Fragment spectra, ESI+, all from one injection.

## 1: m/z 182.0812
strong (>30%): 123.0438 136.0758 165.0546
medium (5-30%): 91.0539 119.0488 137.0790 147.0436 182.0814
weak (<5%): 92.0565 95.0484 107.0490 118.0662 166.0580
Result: Ion formula C9H12NO3+; adduct and structure open. It comes off at 31 s.
Peak assignments: 91.0539 C7H7+ loss of C2H5NO3; 95.0484 C6H7O+ loss of C3H5NO2; 119.0488 C8H7O+ loss of CH5NO2; 123.0438 C7H7O2+ loss of C2H5NO; 136.0758 C8H10NO+ loss of CH2O2; 147.0436 C9H7O2+ loss of H2O + NH3; 165.0546 C9H9O3+ loss of NH3; 182.0814 C9H12NO3+ (precursor)

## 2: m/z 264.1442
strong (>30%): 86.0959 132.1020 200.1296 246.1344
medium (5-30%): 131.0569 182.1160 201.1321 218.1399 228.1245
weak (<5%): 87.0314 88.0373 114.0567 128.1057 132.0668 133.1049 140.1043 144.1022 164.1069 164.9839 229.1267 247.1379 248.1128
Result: C11H22NO6+; most likely C11H21NO6 as [M+H]+. No structure assigned. Class: Carboxylic acids and derivatives. It comes off at 31 s.
Peak assignments: 86.0959 C5H12N+; 132.1020 C6H14NO2+; 246.1344 C11H20NO5+ loss of H2O; 248.1128 C10H18NO6+ loss of CH4
Candidates for C11H21NO6 [M+H]+, with the chance of each: CC(C)CC(NCC(=O)C(O)C(O)CO)C(=O)O, p=8%; CC(C)CC(NC1OC(CO)C(O)C1O)C(=O)O (in silico), p=3%; CC(C)CC(NC(=O)CC(O)C(O)CO)C(=O)O (in silico), p=3%; something else, p=86%

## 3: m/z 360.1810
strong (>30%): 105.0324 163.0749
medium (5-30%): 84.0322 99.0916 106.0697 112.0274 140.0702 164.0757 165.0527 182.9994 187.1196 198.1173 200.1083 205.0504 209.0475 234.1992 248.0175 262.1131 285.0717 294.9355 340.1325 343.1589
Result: Ion formula C20H26NO5+; adduct and structure open. It comes off at 52 s.
Peak assignments: 140.0702 C7H10NO2+; 163.0749 C10H11O2+

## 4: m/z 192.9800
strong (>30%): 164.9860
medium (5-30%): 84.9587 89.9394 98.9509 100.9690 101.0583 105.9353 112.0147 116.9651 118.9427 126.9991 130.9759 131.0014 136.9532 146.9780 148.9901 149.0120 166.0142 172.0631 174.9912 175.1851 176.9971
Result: Unassigned. It comes off at 90 s.

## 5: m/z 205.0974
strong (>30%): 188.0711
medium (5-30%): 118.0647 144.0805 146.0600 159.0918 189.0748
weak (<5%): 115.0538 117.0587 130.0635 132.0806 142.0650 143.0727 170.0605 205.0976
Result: Tryptophan, C11H12N2O2, [M+H]+, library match (level 2). SMILES c1cccc2c(CC(N)C(=O)O)c[nH]c12 The spectrum does not separate it from O=C(O)CNCc1c[nH]c2ccccc12. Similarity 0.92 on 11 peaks. It comes off at 148 s.
Peak assignments: 115.0538 C9H7+ loss of C2H6N2O2; 118.0647 C8H8N+ loss of C3H5NO2; 132.0806 C9H10N+ loss of C2H3NO2; 142.0650 C10H8N+ loss of CH5NO2; 144.0805 C10H10N+ loss of CH3NO2; 146.0600 C9H8NO+ loss of C2H5NO; 159.0918 C10H11N2+ loss of CH2O2; 170.0605 C11H8NO+ loss of H2O + NH3; 188.0711 C11H10NO2+ loss of NH3; 205.0976 C11H13N2O2+ (precursor)

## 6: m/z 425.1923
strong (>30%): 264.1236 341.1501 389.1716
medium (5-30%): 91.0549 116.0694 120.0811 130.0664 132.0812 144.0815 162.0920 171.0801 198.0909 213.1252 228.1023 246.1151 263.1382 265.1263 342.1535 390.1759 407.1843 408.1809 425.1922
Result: C20H29N2O8+; most likely C20H28N2O8 as [M+H]+. No structure assigned. It comes off at 162 s.
Peak assignments: 91.0549 C7H7+; 120.0811 C8H10N+; 132.0812 C9H10N+; 144.0815 C10H10N+; 162.0920 C10H12NO+; 171.0801 C12H11O+; 198.0909 C13H12NO+; 228.1023 C14H14NO2+; 263.1382 C14H19N2O3+; 264.1236 C14H18NO4+; 341.1501 C19H21N2O4+ loss of CH8O4; 389.1716 C20H25N2O6+ loss of 2 H2O; 425.1922 C20H29N2O8+ (precursor)
Candidates for C20H28N2O8 [M+H]+, with the chance of each: O=C(CNC(Cc1ccccc1)C(=O)N1CCCC1C(=O)O)C(O)C(O)C(O)CO (in silico), p=19%; O=C(O)C1CCCN1C(=O)C(Cc1ccccc1)NCC1(O)OC(CO)C(O)C1O (in silico), p=4%; something else, p=77%

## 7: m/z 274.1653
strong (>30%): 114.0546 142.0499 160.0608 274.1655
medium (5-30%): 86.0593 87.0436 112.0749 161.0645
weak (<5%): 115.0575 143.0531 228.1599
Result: C13H24NO5+; most likely C13H23NO5 as [M+H]+. No structure assigned. It comes off at 166 s.
Peak assignments: 86.0593 C4H8NO+; 87.0436 C4H7O2+; 112.0749 C6H10NO+; 114.0546 C5H8NO2+; 142.0499 C6H8NO3+; 160.0608 C6H10NO4+; 274.1655 C13H24NO5+ (precursor)
Candidates for C13H23NO5 [M+H]+, with the chance of each: CCCCCC(=O)CC(NCCCC(=O)O)C(=O)O (in silico), p=21%; something else, p=79%

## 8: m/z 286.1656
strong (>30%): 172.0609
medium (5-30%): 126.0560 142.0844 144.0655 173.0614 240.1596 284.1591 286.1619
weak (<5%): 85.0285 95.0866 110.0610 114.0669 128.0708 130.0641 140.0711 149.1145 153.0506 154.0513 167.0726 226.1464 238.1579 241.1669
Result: C14H24NO5+; most likely C14H23NO5 as [M+H]+. No structure assigned. It comes off at 167 s.
Peak assignments: 128.0708 C6H10NO2+; 144.0655 C6H10NO3+; 172.0609 C7H10NO4+; 240.1596 C13H22NO3+ loss of CH2O2

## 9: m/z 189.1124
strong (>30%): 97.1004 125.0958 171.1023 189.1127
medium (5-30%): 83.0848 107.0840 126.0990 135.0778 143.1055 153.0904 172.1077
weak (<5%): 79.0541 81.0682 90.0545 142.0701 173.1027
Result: C9H16O4, seen as [M+H]+. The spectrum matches Azelaic acid, O=C(O)CCCCCCCC(=O)O (MSI level 2). Shorthand FA 9:1;O2. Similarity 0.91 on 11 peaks. It comes off at 177 s.
Peak assignments: 83.0848 C6H11+; 97.1004 C7H13+ loss of C2H4O4; 125.0958 C8H13O+ loss of CH2O2 + H2O; 143.1055 C8H15O2+ loss of CH2O2; 153.0904 C9H13O2+ loss of 2 H2O; 171.1023 C9H15O3+ loss of H2O; 189.1127 C9H17O4+ (precursor)

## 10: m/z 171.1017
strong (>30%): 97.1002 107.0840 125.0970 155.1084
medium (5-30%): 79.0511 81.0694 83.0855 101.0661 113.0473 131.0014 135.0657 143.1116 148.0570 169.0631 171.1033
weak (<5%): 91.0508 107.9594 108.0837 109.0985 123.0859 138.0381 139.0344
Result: Ion formula C9H15O3+; adduct and structure open. It comes off at 178 s.
Peak assignments: 81.0694 C6H9+ loss of C3H6O3; 83.0855 C6H11+ loss of C3H4O3; 97.1002 C7H13+ loss of C2H2O3; 171.1033 C9H15O3+ (precursor)

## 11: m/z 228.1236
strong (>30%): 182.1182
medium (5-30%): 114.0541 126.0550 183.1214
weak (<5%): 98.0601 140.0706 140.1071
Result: C11H18NO4+; most likely C11H17NO4 as [M+H]+. No structure assigned. It comes off at 181 s.
Peak assignments: 114.0541 C5H8NO2+; 126.0550 C6H8NO2+; 140.0706 C7H10NO2+ loss of C4H8O2; 182.1182 C10H16NO2+ loss of CH2O2
Candidates for C11H17NO4 [M+H]+, with the chance of each: 2-(2,6-dioxopiperidin-1-yl)-4-methylpentanoic acid, CC(C)CC(C(=O)O)N1C(=O)CCCC1=O, p=15%; 2-(2,6-dioxopiperidin-1-yl)-3-methylpentanoic acid, CCC(C)C(C(=O)O)N1C(=O)CCCC1=O, p=14%; 2-(2,6-dioxopiperidin-1-yl)hexanoic acid, CCCCC(C(=O)O)N1C(=O)CCCC1=O, p=8%; something else, p=63%

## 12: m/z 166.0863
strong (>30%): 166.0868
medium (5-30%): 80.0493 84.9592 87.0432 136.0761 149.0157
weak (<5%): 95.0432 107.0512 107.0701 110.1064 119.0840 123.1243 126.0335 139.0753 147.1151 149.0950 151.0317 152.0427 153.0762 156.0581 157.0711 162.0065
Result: C9H12NO2+; most likely C9H11NO2 as [M+H]+. No structure assigned. It comes off at 182 s.
Peak assignments: 80.0493 C5H6N+ loss of C4H6O2; 87.0432 C4H7O2+ loss of C5H5N; 136.0761 C8H10NO+ loss of CH2O; 139.0753 C8H11O2+ loss of HCN; 166.0868 C9H12NO2+ (precursor)
Candidates for C9H11NO2 [M+H]+, with the chance of each: 4-Hydroxy-1-(3-pyridinyl)-1-butanone, O=C(CCCO)c1cccnc1, p=8%; 2-methyl-1,5,7,8-tetrahydropyrano[4,3-b]pyridin-4-one, Cc1cc(=O)c2c([nH]1)CCOC2, p=3%; something else, p=89%

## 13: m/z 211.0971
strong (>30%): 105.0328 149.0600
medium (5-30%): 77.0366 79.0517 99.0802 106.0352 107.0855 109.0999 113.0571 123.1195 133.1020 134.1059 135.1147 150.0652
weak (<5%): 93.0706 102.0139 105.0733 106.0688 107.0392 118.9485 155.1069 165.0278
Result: C11H15O4+; most likely C11H14O4 as [M+H]+. No structure assigned. It comes off at 191 s.
Peak assignments: 99.0802 C6H11O+; 105.0328 C7H5O+; 107.0855 C8H11+; 133.1020 C10H13+ loss of CH2O4; 149.0600 C9H9O2+ loss of C2H6O2; 155.1069 C9H15O2+ loss of C2O2
Candidates for C11H14O4 [M+H]+, with the chance of each: 2-(2-Hydroxyethoxy)ethyl benzoate, O=C(OCCOCCO)c1ccccc1, p=39%; 2-(methoxymethoxy)ethyl benzoate, COCOCCOC(=O)c1ccccc1, p=20%; something else, p=41%

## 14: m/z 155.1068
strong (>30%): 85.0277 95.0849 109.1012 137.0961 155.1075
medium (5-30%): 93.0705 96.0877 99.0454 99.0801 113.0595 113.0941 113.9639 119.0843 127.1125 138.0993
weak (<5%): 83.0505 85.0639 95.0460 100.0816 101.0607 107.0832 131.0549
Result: C9H15O2+; most likely C9H14O2 as [M+H]+. No structure assigned. It comes off at 191 s.
Peak assignments: 85.0277 C4H5O2+ loss of C5H10; 93.0705 C7H9+ loss of C2H6O2; 95.0849 C7H11+ loss of C2H4O2; 99.0801 C6H11O+ loss of C3H4O; 109.1012 C8H13+ loss of CH2O2; 113.0595 C6H9O2+ loss of C3H6; 127.1125 C8H15O+ loss of CO; 137.0961 C9H13O+ loss of H2O; 155.1075 C9H15O2+ (precursor)
Candidates for C9H14O2 [M+H]+, with the chance of each: 5-pent-1-enyloxolan-2-one, CCCC=CC1CCC(=O)O1, p=14%; 5-(3-methylbut-1-enyl)oxolan-2-one, CC(C)C=CC1CCC(=O)O1, p=4%; something else, p=82%

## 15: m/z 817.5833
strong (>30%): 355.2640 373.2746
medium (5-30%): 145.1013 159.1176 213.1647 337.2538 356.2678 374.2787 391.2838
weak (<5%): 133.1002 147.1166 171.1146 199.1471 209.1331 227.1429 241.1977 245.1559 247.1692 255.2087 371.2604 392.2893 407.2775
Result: Ion formula C48H81O10+; adduct and structure open. Class: Steroids and steroid derivatives. It comes off at 203 s.
Peak assignments: 133.1002 C10H13+; 145.1013 C11H13+; 159.1176 C12H15+; 355.2640 C24H35O2+; 373.2746 C24H37O3+; 391.2838 C24H39O4+
Candidates for C24H40O5 [2M+H]+, with the chance of each: cholic acid, CC(CCC(=O)O)C1CCC2C3C(O)CC4CC(O)CCC4(C)C3CC(O)C12C, p=30%; something else, p=70%

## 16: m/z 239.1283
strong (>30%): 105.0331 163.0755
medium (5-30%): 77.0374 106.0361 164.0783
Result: C13H19O4+; most likely C13H18O4 as [M+H]+. No structure assigned. It comes off at 207 s.
Peak assignments: 105.0331 C7H5O+; 163.0755 C10H11O2+ loss of C3H8O2
Candidates for C13H18O4 [M+H]+, with the chance of each: 1-(2-hydroxypropoxy)propan-2-yl benzoate, CC(O)COCC(C)OC(=O)c1ccccc1, p=30%; 3-(3-hydroxypropoxy)propyl benzoate, O=C(OCCCOCCCO)c1ccccc1, p=12%; 2-(2-hydroxypropoxy)propyl benzoate, CC(O)COC(C)COC(=O)c1ccccc1, p=6%; 1-(1-hydroxypropan-2-yloxy)propan-2-yl benzoate, CC(CO)OCC(C)OC(=O)c1ccccc1, p=6%; 2-(1-hydroxypropan-2-yloxy)propyl benzoate, CC(CO)OC(C)COC(=O)c1ccccc1, p=3%; something else, p=43%

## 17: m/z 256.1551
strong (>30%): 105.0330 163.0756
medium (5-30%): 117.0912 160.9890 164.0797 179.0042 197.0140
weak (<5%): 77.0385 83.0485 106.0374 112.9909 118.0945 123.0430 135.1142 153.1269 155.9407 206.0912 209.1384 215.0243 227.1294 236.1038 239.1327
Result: C13H22NO4+; most likely C13H18O4 as [M+NH4]+. No structure assigned. It comes off at 212 s.
Peak assignments: 77.0385 C6H5+; 105.0330 C7H5O+; 117.0912 C6H13O2+; 163.0756 C10H11O2+ loss of C3H11NO2
Candidates for C13H18O4 [M+NH4]+, with the chance of each: 1-(2-hydroxypropoxy)propan-2-yl benzoate, CC(O)COCC(C)OC(=O)c1ccccc1, p=28%; 1-(1-hydroxypropan-2-yloxy)propan-2-yl benzoate, CC(CO)OCC(C)OC(=O)c1ccccc1, p=9%; 2-(2-hydroxypropoxy)propyl benzoate, CC(O)COC(C)COC(=O)c1ccccc1, p=7%; 2-(1-hydroxypropan-2-yloxy)propyl benzoate, CC(CO)OC(C)COC(=O)c1ccccc1, p=3%; something else, p=53%

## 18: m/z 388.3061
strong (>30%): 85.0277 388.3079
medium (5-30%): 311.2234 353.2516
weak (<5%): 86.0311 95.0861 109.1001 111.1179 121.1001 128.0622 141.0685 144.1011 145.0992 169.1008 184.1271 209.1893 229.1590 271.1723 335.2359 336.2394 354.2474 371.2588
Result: [M+H]+ of CAR 14:0;O, C21H41NO5 (rule-based lipid annotation). It comes off at 219 s.
Peak assignments: 85.0277 C4H5O2+; 121.1001 C9H13+; 144.1011 C7H14NO2+; 209.1893 C14H25O+; 388.3079 C21H42NO5+ (precursor)

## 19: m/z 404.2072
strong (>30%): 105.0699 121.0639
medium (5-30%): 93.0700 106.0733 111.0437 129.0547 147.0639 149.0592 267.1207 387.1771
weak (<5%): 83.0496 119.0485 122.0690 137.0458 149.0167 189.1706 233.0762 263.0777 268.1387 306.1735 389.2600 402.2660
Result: C22H30NO6+; most likely C22H26O6 as [M+NH4]+. No structure assigned. It comes off at 240 s.
Peak assignments: 83.0496 C5H7O+; 93.0700 C7H9+; 105.0699 C8H9+; 111.0437 C6H7O2+; 119.0485 C8H7O+; 121.0639 C8H9O+; 129.0547 C6H9O3+; 149.0592 C9H9O2+
Candidates for C22H26O6 [M+NH4]+, with the chance of each: Cc1ccc(C2OC3COC(c4ccc(C)cc4)OC3C(C(O)CO)O2)cc1, p=47%; Cc1ccc(C2OCC(C(O)C(O)C3COC(c4ccc(C)cc4)O3)O2)cc1, p=9%; Cc1ccccc1C1OC2COC(c3ccccc3C)OC2C(C(O)CO)O1, p=4%; Cc1ccc(C2OCC(C3OC(c4ccc(C)cc4)OC3C(O)CO)O2)cc1, p=3%; something else, p=37%

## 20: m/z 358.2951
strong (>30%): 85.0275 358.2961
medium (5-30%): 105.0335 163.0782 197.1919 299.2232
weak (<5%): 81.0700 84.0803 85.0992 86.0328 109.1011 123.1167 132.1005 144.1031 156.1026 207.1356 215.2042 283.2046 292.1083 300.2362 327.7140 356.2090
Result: [M+H]+ of CAR 13:0, C20H39NO4 (rule-based lipid annotation). It comes off at 257 s.
Peak assignments: 84.0803 C5H10N+; 85.0275 C4H5O2+; 105.0335 C7H5O+; 358.2961 C20H40NO4+ (precursor)

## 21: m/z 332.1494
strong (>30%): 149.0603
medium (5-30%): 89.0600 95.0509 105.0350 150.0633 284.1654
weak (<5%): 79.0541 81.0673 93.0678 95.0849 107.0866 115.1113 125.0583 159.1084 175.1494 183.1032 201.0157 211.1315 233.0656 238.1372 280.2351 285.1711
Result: Ion formula C18H22NO5+; adduct and structure open. It comes off at 268 s.
Peak assignments: 149.0603 C9H9O2+

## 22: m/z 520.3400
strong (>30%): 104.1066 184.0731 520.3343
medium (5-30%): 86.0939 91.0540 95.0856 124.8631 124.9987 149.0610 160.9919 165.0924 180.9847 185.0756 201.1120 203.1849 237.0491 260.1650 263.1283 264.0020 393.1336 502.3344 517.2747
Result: LPC 18:2, C26H50NO7P, [M+H]+; lysophosphatidylcholine by its class-specific fragments. The chain is known only by its carbons and double bonds. It comes off at 294 s.
Peak assignments: 91.0540 C7H7+; 95.0856 C7H11+; 104.1066 C5H14NO+; 124.9987 C2H6O4P+; 184.0731 C5H15NO4P+; 201.1120 C10H17O4+; 260.1650 C16H22NO2+; 263.1283 C15H19O4+; 520.3343 C26H51NO7P+ (precursor)

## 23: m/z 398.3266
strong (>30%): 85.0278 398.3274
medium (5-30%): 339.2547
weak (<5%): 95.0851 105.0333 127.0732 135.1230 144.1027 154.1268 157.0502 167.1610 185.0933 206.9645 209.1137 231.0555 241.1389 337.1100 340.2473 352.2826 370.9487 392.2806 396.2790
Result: [M+H]+ of CAR 16:1, C23H43NO4 (rule-based lipid annotation). It comes off at 296 s.
Peak assignments: 85.0278 C4H5O2+; 95.0851 C7H11+; 105.0333 C7H5O+; 144.1027 C7H14NO2+; 157.0502 C7H9O4+; 398.3274 C23H44NO4+ (precursor)

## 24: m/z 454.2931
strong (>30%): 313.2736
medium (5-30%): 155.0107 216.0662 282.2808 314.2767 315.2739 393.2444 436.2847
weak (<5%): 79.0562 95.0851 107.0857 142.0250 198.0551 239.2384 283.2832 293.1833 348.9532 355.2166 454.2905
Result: [M+H]+ of LPE 16:0, C21H44NO7P (rule-based lipid annotation). It comes off at 302 s.
Peak assignments: 155.0107 C3H8O5P+; 313.2736 C19H37O3+; 454.2905 C21H45NO7P+ (precursor)

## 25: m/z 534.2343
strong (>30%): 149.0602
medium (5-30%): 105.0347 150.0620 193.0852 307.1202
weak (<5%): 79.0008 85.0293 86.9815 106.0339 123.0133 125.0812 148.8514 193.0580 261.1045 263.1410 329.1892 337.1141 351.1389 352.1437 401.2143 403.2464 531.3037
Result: C27H36NO10+; most likely C27H32O10 as [M+NH4]+. No structure assigned. It comes off at 305 s.
Peak assignments: 149.0602 C9H9O2+; 193.0852 C11H13O3+
Candidates for C27H32O10 [M+NH4]+, with the chance of each: O=C(CCCC(=O)OCCOCCOC(=O)c1ccccc1)OCCOCCOC(=O)c1ccccc1 (in silico), p=20%; something else, p=80%

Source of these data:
Sample origin: Homo sapiens
Acquired on: maXis
Study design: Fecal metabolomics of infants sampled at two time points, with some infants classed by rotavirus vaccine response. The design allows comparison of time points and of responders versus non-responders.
Run details: recent antibiotic use: <1 month; material: stool; extract: ethanol extraction
Project: CMI - UVA Fecal Metabolomics 10.11.2018
MassIVE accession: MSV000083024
